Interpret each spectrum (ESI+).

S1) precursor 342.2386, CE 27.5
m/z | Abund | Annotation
70.0660 | 100 | C4H8N+
86.0971 | 21 | C5H12N+
183.1493 | 21 | C10H19N2O+
211.1442 | 15 | C11H19N2O2+
229.1546 | 19 | C11H21N2O3+
342.2384 | 27 | precursor
Result: [M+H]+ of diprotin A (C17H31N3O4); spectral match. CCC(C)C(N)C(=O)N1CCCC1C(=O)NC(C(=O)O)C(C)CC Stereochemistry is not determined. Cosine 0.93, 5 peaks.

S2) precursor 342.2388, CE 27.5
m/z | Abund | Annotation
70.0660 | 100 | C4H8N+
86.0971 | 26 | C5H12N+
183.1492 | 25 | C10H19N2O+
211.1442 | 20 | C11H19N2O2+
229.1547 | 13 | C11H21N2O3+
342.2386 | 27 | precursor
Result: Level 2: diprotin A | C17H31N3O4 | [M+H]+ | CCC(C)C(N)C(=O)N1CCCC1C(=O)NC(C(=O)O)C(C)CC A positional isomer or stereoisomer could give the same spectrum. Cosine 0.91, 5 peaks.

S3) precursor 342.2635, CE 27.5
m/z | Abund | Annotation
67.0551 | 48 | C5H7+
69.0707 | 28 | C5H9+
81.0706 | 100 | C6H9+
93.0704 | 54 | C7H9+
95.0860 | 35 | C7H11+
107.0859 | 44 | C8H11+
133.1014 | 27 | C10H13+
149.1326 | 31 | C11H17+
159.1170 | 25 | C12H15+
195.1385 | 32 | C12H19O2+
227.1644 | 34 | C13H23O3+
275.2014 | 40 | C18H27O2+
307.2277 | 26 | C19H31O3+
342.2643 | 57 | precursor
Result: Likely formula C19H32O4 ([M+NH4]+, ion C19H36NO4+). Estimated probability 0.96.

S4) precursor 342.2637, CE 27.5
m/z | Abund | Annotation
67.0551 | 86 | C5H7+
69.0707 | 82 | C5H9+
79.0549 | 80 | C6H7+
81.0706 | 91 | C6H9+
91.0548 | 76 | C7H7+
93.0704 | 96 | C7H9+
95.0862 | 100 | C7H11+
105.0704 | 78 | C8H9+
107.0859 | 55 | C8H11+
119.0857 | 92 | C9H11+
121.1013 | 52 | C9H13+
131.0852 | 57 | C10H11+
133.1012 | 52 | C10H13+
147.1168 | 56 | C11H15+
Result: Likely formula C19H32O4 ([M+NH4]+, ion C19H36NO4+). Estimated probability 0.96.

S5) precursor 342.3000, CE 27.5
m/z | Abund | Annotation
57.0709 | 6 | C4H9+
69.0343 | 2 | C4H5O+
71.0863 | 5 | C5H11+
81.0708 | 3 | C6H9+
85.1020 | 3 | C6H13+
86.0607 | 100 | C4H8NO+
87.0447 | 13 | C4H7O2+
95.0862 | 5 | C7H11+
104.0711 | 22 | C4H10NO2+
342.3003 | 18 | precursor
Result: Putatively GABA-C16:0 (C20H39NO3, [M+H]+): CCCCCCCCCCCCCCCC(=O)NCCCC(=O)O The isomer N-Stearoylglycine fits about as well.

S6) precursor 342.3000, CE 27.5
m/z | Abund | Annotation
57.0708 | 29 | C4H9+
67.0551 | 67 | C5H7+
69.0707 | 50 | C5H9+
71.0863 | 31 | C5H11+
81.0706 | 88 | C6H9+
83.0863 | 25 | C6H11+
93.0704 | 34 | C7H9+
95.0861 | 70 | C7H11+
107.0861 | 25 | C8H11+
109.1017 | 51 | C8H13+
133.1015 | 20 | C10H13+
135.1170 | 40 | C10H15+
307.2634 | 88 | C20H35O2+
324.2897 | 100 | C20H38NO2+
Result: Ion formula C20H40NO3+; adduct and structure open. Estimated probability 1.00.

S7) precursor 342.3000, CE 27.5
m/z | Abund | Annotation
67.0551 | 69 | C5H7+
69.0707 | 46 | C5H9+
79.0549 | 65 | C6H7+
81.0706 | 100 | C6H9+
83.0862 | 39 | C6H11+
93.0704 | 69 | C7H9+
95.0861 | 73 | C7H11+
97.1017 | 37 | C7H13+
107.0859 | 58 | C8H11+
109.1016 | 57 | C8H13+
121.1014 | 50 | C9H13+
275.2000 | 39 | 
307.2629 | 42 | C20H35O2+
324.2899 | 52 | C20H38NO2+
Result: Ion formula C20H40NO3+; adduct and structure open. Estimated probability 1.00.

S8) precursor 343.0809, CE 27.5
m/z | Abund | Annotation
81.0705 | 2 | C6H9+
95.0862 | 2 | 
121.0288 | 11 | C7H5O2+
122.0365 | 4 | C7H6O2+•
150.0313 | 2 | C8H6O3+•
297.0754 | 4 | C17H13O5+
299.0551 | 4 | C16H11O6+
300.0631 | 17 | C16H12O6+•
301.0706 | 2 | C16H13O6+
302.0742 | 7 | 
311.0553 | 11 | C17H11O6+
313.0703 | 3 | C17H13O6+
314.0773 | 3 | 
343.0812 | 100 | precursor
Result: Likely formula C18H14O7 ([M+H]+, ion C18H15O7+). Estimated probability 0.92.

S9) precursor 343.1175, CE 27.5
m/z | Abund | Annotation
137.0597 | 41 | C8H9O2+
192.1019 | 17 | 
193.1055 | 21 | 
201.0539 | 23 | 
205.0644 | 24 | C15H9O+
233.0596 | 31 | C16H9O2+
237.0908 | 28 | C16H13O2+
250.0623 | 22 | C16H10O3+•
265.0858 | 51 | C17H13O3+
292.0726 | 23 | C18H12O4+•
293.0809 | 35 | C18H13O4+
307.0964 | 38 | C19H15O4+
325.1068 | 100 | C19H17O5+
343.1168 | 23 | precursor
Result: Ion formula C19H19O6+; adduct and structure open. Estimated probability 1.00.

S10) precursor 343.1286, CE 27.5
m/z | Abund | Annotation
81.0707 | 6 | C6H9+
82.0659 | 10 | C5H8N+
96.0813 | 6 | C6H10N+
124.0759 | 100 | C7H10NO+
138.0553 | 11 | C7H8NO2+
160.0391 | 6 | C9H6NO2+
190.0499 | 11 | C10H8NO3+
204.0655 | 6 | C11H10NO3+
265.0975 | 12 | C16H13N2O2+
282.1135 | 10 | C17H16NO3+
283.1079 | 12 | C16H15N2O3+
325.1183 | 15 | C18H17N2O4+
326.1021 | 8 | C18H16NO5+
343.1288 | 71 | precursor
Result: Ion formula C18H19N2O5+; adduct and structure open. Estimated probability 0.98.

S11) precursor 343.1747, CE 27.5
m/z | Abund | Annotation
67.0551 | 28 | C5H7+
81.0706 | 91 | C6H9+
91.0549 | 20 | C7H7+
95.0860 | 23 | C7H11+
105.0703 | 47 | C8H9+
107.0860 | 20 | C8H11+
119.0858 | 34 | C9H11+
121.1014 | 32 | C9H13+
123.1171 | 31 | C9H15+
147.1169 | 100 | C11H15+
165.1275 | 47 | C11H17O+
229.1431 | 22 | C12H21O4+
297.1695 | 25 | C16H25O5+
325.1643 | 83 | C17H25O6+
Result: Ion formula C17H27O7+; adduct and structure open. Estimated probability 0.98.

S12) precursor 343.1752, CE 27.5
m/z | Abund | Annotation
69.0343 | 9 | C4H5O+
81.0706 | 7 | C6H9+
85.0291 | 29 | C4H5O2+
93.0706 | 7 | C7H9+
95.0497 | 13 | C6H7O+
97.0289 | 8 | C5H5O2+
121.1014 | 11 | C9H13+
125.0598 | 12 | C7H9O2+
135.1171 | 8 | C10H15+
145.1013 | 25 | C11H13+
147.0442 | 30 | C9H7O2+
163.1118 | 100 | C11H15O+
181.1223 | 22 | C11H17O2+
343.1767 | 8 | precursor
Result: Ion formula C17H27O7+; adduct and structure open. Estimated probability 0.99.

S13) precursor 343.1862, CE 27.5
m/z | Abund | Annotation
70.0296 | 42 | C3H4NO+
81.0706 | 31 | C6H9+
87.0560 | 81 | C3H7N2O+
88.0400 | 63 | C3H6NO2+
133.0609 | 100 | C4H9N2O3+
147.1169 | 50 | C11H15+
165.1276 | 23 | C11H17O+
190.1591 | 18 | C13H20N+
279.1700 | 29 | C15H23N2O3+
280.1540 | 35 | C15H22NO4+
307.1650 | 33 | C16H23N2O4+
308.1492 | 20 | C16H22NO5+
326.1598 | 17 | C16H24NO6+
343.1861 | 21 | precursor
Result: Likely formula C16H26N2O6 ([M+H]+, ion C16H27N2O6+). Estimated probability 0.97.

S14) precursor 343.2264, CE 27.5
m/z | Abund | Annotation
81.0707 | 15 | C6H9+
93.0704 | 35 | C7H9+
95.0496 | 22 | C6H7O+
95.0862 | 46 | C7H11+
105.0704 | 33 | C8H9+
107.0860 | 28 | C8H11+
117.0699 | 17 | C9H9+
119.0862 | 13 | C9H11+
123.0805 | 16 | C8H11O+
145.1014 | 46 | C11H13+
151.0751 | 23 | C9H11O2+
163.1113 | 25 | C11H15O+
221.1535 | 14 | C14H21O2+
343.2265 | 100 | precursor
Result: Ion formula C22H31O3+; adduct and structure open. Estimated probability 1.00.

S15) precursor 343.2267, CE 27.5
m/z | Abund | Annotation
81.0706 | 14 | C6H9+
93.0704 | 26 | C7H9+
95.0498 | 23 | C6H7O+
95.0861 | 36 | C7H11+
105.0704 | 25 | C8H9+
107.0860 | 25 | C8H11+
117.0701 | 12 | C9H9+
119.0858 | 11 | C9H11+
135.0806 | 11 | C9H11O+
145.1013 | 40 | C11H13+
151.0754 | 20 | C9H11O2+
163.1118 | 18 | C11H15O+
221.1533 | 11 | C14H21O2+
343.2268 | 100 | precursor
Result: Ion formula C22H31O3+; adduct and structure open. Estimated probability 1.00.

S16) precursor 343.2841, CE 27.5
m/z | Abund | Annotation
69.0708 | 32 | C5H9+
70.0296 | 32 | 
81.0706 | 100 | C6H9+
87.0560 | 67 | 
88.0399 | 52 | 
93.0705 | 36 | C7H9+
95.0861 | 75 | C7H11+
105.0704 | 28 | C8H9+
107.0860 | 40 | C8H11+
109.1016 | 46 | C8H13+
121.1015 | 44 | C9H13+
123.1170 | 31 | C9H15+
133.0609 | 81 | 
147.1168 | 61 | C11H15+
Result: Ion formula C20H39O4+; adduct and structure open. Estimated probability 0.98.

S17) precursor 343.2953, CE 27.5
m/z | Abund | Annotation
57.0709 | 3 | C4H9+
71.0863 | 2 | C5H11+
95.0861 | 3 | C7H11+
109.1015 | 2 | C8H13+
183.1742 | 5 | C12H23O+
240.2320 | 100 | C15H30NO+
343.2957 | 5 | precursor
Result: Putatively Lauramidopropyl betaine (C19H38N2O3, [M+H]+): CCCCCCCCCCCC(=O)NCCC[N+](C)(C)CC(=O)[O-] Chain isomers are possible.

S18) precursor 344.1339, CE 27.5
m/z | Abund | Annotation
69.0342 | 2 | 
85.0291 | 15 | C4H5O2+
97.0288 | 4 | 
119.0495 | 5 | C8H7O+
127.0388 | 4 | 
145.0496 | 3 | 
147.0441 | 100 | C9H7O2+
165.0547 | 48 | C9H9O3+
180.0869 | 3 | 
344.1350 | 6 | precursor
Result: Likely formula C15H18O8 ([M+NH4]+, ion C15H22NO8+). Estimated probability 1.00.
Ranked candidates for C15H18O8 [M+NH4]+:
  O=C(O)C=Cc1ccc(OC2OC(CO)C(O)C(O)C2O)cc1, p=30%
  Coumaroyl Hexoside, O=C(C=Cc1ccc(O)cc1)OC1OC(CO)C(O)C(O)C1O, p=8%
  O=C(O)C=Cc1ccccc1OC1OC(CO)C(O)C(O)C1O, p=5%
  other, p=57%

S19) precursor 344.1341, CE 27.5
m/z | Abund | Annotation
70.0659 | 38 | 
85.0291 | 15 | C4H5O2+
86.0972 | 8 | 
88.0400 | 4 | 
97.0289 | 2 | 
119.0494 | 5 | C8H7O+
145.0497 | 3 | 
147.0441 | 100 | C9H7O2+
148.0473 | 5 | 
165.0547 | 36 | C9H9O3+
176.0707 | 7 | C10H10NO2+
185.0920 | 8 | 
213.0861 | 4 | 
229.1550 | 7 | 
Result: Ion formula C15H22NO8+; adduct and structure open. Estimated probability 1.00.

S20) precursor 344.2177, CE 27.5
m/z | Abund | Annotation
60.0452 | 5 | C2H6NO+
110.0719 | 7 | C5H8N3+
126.0662 | 18 | C5H8N3O+
202.1339 | 6 | 
220.1441 | 10 | 
230.1285 | 13 | C13H16N3O+
236.1390 | 7 | 
248.1393 | 27 | C13H18N3O2+
252.1706 | 17 | C13H22N3O2+
253.1440 | 7 | C14H21O4+
268.1655 | 29 | C13H22N3O3+
280.1653 | 29 | C14H22N3O3+
312.1916 | 100 | C15H26N3O4+
344.2177 | 87 | precursor
Result: Likely formula C16H29N3O5 ([M+H]+, ion C16H30N3O5+). Estimated probability 0.95.

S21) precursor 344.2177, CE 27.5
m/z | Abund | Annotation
60.0452 | 5 | C2H6NO+
110.0719 | 7 | C5H8N3+
126.0662 | 18 | C5H8N3O+
202.1339 | 6 | 
220.1441 | 10 | 
230.1285 | 13 | C13H16N3O+
236.1390 | 7 | 
248.1393 | 27 | C13H18N3O2+
252.1706 | 17 | C13H22N3O2+
253.1440 | 7 | C14H21O4+
268.1655 | 29 | C13H22N3O3+
280.1653 | 29 | C14H22N3O3+
312.1916 | 100 | C15H26N3O4+
344.2177 | 87 | precursor
Result: Likely formula C16H29N3O5 ([M+H]+, ion C16H30N3O5+). Estimated probability 0.95.

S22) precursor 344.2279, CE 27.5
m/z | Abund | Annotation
72.0815 | 7 | 
84.0813 | 2 | 
86.0971 | 9 | 
89.0603 | 100 | C4H9O2+ from *CCOCCO
116.0705 | 4 | 
129.1025 | 4 | 
133.0861 | 34 | C6H13O3+ from *CCOCCOCCO
147.0439 | 4 | C9H7O2+
177.1117 | 10 | C8H17O4+ from *CCOCCOCCOCCO
327.2011 | 78 | C14H31O8+
344.2263 | 4 | precursor
Result: [M+NH4]+ of C14H30O8: heptaethylene glycol, OCCOCCOCCOCCOCCOCCOCCO. Estimated probability 0.93.
Ranked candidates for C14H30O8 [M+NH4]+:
  heptaethylene glycol, OCCOCCOCCOCCOCCOCCOCCO, p=93%
  other, p=7%

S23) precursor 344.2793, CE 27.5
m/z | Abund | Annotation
67.0551 | 81 | C5H7+
69.0707 | 52 | C5H9+
79.0550 | 53 | C6H7+
81.0706 | 88 | C6H9+
83.0860 | 36 | C6H11+
93.0704 | 71 | C7H9+
95.0859 | 61 | C7H11+
107.0860 | 57 | C8H11+
109.1016 | 40 | C8H13+
133.1013 | 42 | C10H13+
139.1120 | 42 | C9H15O+
277.2159 | 100 | C18H29O2+
291.2316 | 55 | C19H31O2+
309.2408 | 44 | 
Result: Likely formula C19H34O4 ([M+NH4]+, ion C19H38NO4+). Class: Fatty Acyls. Estimated probability 0.98.

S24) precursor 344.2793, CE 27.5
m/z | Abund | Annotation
67.0551 | 93 | C5H7+
79.0550 | 36 | C6H7+
81.0707 | 94 | C6H9+
83.0863 | 36 | C6H11+
93.0705 | 61 | C7H9+
95.0859 | 49 | C7H11+
107.0860 | 40 | C8H11+
109.1016 | 100 | C8H13+
119.0859 | 29 | C9H11+
149.1327 | 34 | C11H17+
173.1174 | 61 | C9H17O3+
187.1333 | 36 | C10H19O3+
195.1385 | 34 | 
277.2163 | 74 | C18H29O2+
Result: Likely formula C19H34O4 ([M+NH4]+, ion C19H38NO4+). Class: Fatty Acyls. Estimated probability 0.98.

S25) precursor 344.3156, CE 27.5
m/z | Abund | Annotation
55.0552 | 50 | C4H7+
57.0708 | 56 | C4H9+
69.0707 | 100 | C5H9+
81.0706 | 60 | C6H9+
83.0862 | 96 | C6H11+
95.0861 | 79 | C7H11+
97.1018 | 81 | C7H13+
109.1014 | 49 | C8H13+
111.1171 | 30 | C8H15+
291.2676 | 41 | 
308.2943 | 68 | C20H38NO+
326.3051 | 97 | C20H40NO2+
327.2902 | 38 | C20H39O3+
344.3170 | 32 | precursor
Result: Ion formula C20H42NO3+; adduct and structure open. Estimated probability 1.00.

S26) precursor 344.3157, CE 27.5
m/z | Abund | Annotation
55.0553 | 30 | C4H7+
57.0709 | 43 | C4H9+
67.0551 | 35 | C5H7+
69.0707 | 61 | C5H9+
71.0864 | 31 | C5H11+
81.0706 | 61 | C6H9+
83.0863 | 72 | C6H11+
95.0862 | 56 | C7H11+
97.1016 | 48 | C7H13+
109.1014 | 38 | C8H13+
291.2684 | 39 | C20H35O+
308.2946 | 52 | C20H38NO+
326.3052 | 100 | C20H40NO2+
327.2891 | 34 | C20H39O3+
Result: Ion formula C20H42NO3+; adduct and structure open. Class: Fatty Acyls. Estimated probability 1.00.

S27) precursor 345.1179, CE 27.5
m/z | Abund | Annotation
72.0816 | 2 | 
86.0971 | 2 | 
137.0598 | 9 | C8H9O2+
141.0546 | 3 | 
165.0547 | 33 | C9H9O3+
183.0652 | 100 | C9H11O4+
Result: Ion formula C15H21O9+; adduct and structure open. Estimated probability 1.00.

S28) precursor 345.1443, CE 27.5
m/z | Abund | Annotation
69.0706 | 3 | 
72.0815 | 3 | 
94.0657 | 7 | C6H8N+
122.0604 | 26 | C7H8NO+
140.0707 | 32 | C7H10NO2+
146.0599 | 7 | C9H8NO+
162.0552 | 3 | 
172.0393 | 43 | C10H6NO2+
174.0548 | 4 | C10H8NO2+
186.1234 | 2 | 
204.0657 | 100 | C11H10NO3+
206.0814 | 19 | C11H12NO3+
331.1286 | 3 | 
345.1455 | 15 | precursor
Result: Formula C18H20N2O5 ([M+H]+), rings plus double bonds: 10. No structure assigned.

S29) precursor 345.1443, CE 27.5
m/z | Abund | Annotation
55.0552 | 2 | 
69.0708 | 4 | 
94.0659 | 7 | C6H8N+
112.0762 | 2 | 
122.0603 | 27 | C7H8NO+
140.0707 | 32 | C7H10NO2+
146.0601 | 7 | C9H8NO+
162.0551 | 2 | 
172.0393 | 43 | C10H6NO2+
174.0550 | 5 | C10H8NO2+
204.0656 | 100 | C11H10NO3+
206.0813 | 19 | C11H12NO3+
331.1283 | 2 | 
345.1457 | 15 | precursor
Result: Ion C18H21N2O5+; neutral C18H20N2O5, RDBE 10; structure open.

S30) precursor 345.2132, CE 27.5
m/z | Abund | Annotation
55.0551 | 5 | C4H7+
72.0816 | 100 | C4H10N+
86.0971 | 24 | C5H12N+
87.0559 | 13 | C3H7N2O+
98.0241 | 5 | C4H4NO2+
127.0869 | 34 | C6H11N2O+
132.1020 | 16 | C6H14NO2+
141.1024 | 46 | C7H13N2O+
152.0704 | 14 | C8H10NO2+
169.0973 | 28 | C8H13N2O2+
186.1238 | 96 | C8H16N3O2+
214.1186 | 71 | C9H16N3O3+
311.1599 | 4 | 
345.2143 | 6 | precursor
Result: Likely formula C15H28N4O5 ([M+H]+, ion C15H29N4O5+). Estimated probability 0.99.
Ranked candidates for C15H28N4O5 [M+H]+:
  Asn-Val-Ile, CCC(C)C(NC(=O)C(NC(=O)C(N)CC(N)=O)C(C)C)C(=O)O, p=11%
  Asn-Val-Leu, CC(C)CC(NC(=O)C(NC(=O)C(N)CC(N)=O)C(C)C)C(=O)O, p=5%
  other, p=84%

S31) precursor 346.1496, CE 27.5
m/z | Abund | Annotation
61.0293 | 11 | C2H5O2+
69.0343 | 12 | C4H5O+
85.0291 | 100 | C4H5O2+
86.0971 | 26 | 
91.0397 | 7 | C3H7O3+
97.0289 | 24 | C5H5O2+
99.0446 | 6 | C5H7O2+
109.0288 | 9 | C6H5O2+
121.0650 | 76 | C8H9O+
127.0393 | 23 | C6H7O3+
145.0495 | 35 | C6H9O4+
163.0602 | 12 | C6H11O5+
167.0704 | 17 | C9H11O3+
329.1227 | 9 | C15H21O8+
Result: Ion formula C15H24NO8+; adduct and structure open. Estimated probability 1.00.

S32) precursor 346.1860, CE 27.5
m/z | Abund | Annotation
69.0341 | 6 | C4H5O+
85.0291 | 34 | C4H5O2+
86.0970 | 6 | 
97.0290 | 8 | C5H5O2+
107.0496 | 36 | C7H7O+
114.0553 | 18 | 
127.0393 | 8 | C6H7O3+
142.0498 | 10 | 
145.0498 | 7 | C6H9O4+
149.0962 | 100 | C10H13O+
160.0605 | 6 | C6H10NO4+
180.0865 | 13 | C6H14NO5+
184.1333 | 13 | C10H18NO2+
346.1864 | 34 | precursor
Result: Ion formula C16H28NO7+; adduct and structure open. Class: Fatty Acyls. Estimated probability 1.00.

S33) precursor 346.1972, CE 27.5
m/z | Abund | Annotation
72.0816 | 82 | C4H10N+
86.0971 | 57 | C5H12N+
88.0400 | 10 | C3H6NO2+
127.0867 | 22 | C6H11N2O+
132.1019 | 8 | C6H14NO2+
141.1026 | 5 | C7H13N2O+
142.0863 | 28 | C7H12NO2+
169.0970 | 12 | C8H13N2O2+
170.0812 | 5 | C8H12NO3+
187.1079 | 100 | C8H15N2O3+
201.1234 | 32 | C9H17N2O3+
215.1028 | 52 | C9H15N2O4+
229.1184 | 14 | C10H17N2O4+
346.1977 | 5 | precursor
Result: Likely formula C15H27N3O6 ([M+H]+, ion C15H28N3O6+). Estimated probability 0.98.
Ranked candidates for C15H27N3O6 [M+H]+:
  Val-Asp-Ile, CCC(C)C(NC(=O)C(CC(=O)O)NC(=O)C(N)C(C)C)C(=O)O, p=9%
  Val-Asp-Leu, CC(C)CC(NC(=O)C(CC(=O)O)NC(=O)C(N)C(C)C)C(=O)O, p=7%
  other, p=84%

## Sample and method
Source given for the study: Astragalus membranaceus
Acquired on: Q Exactive
Project: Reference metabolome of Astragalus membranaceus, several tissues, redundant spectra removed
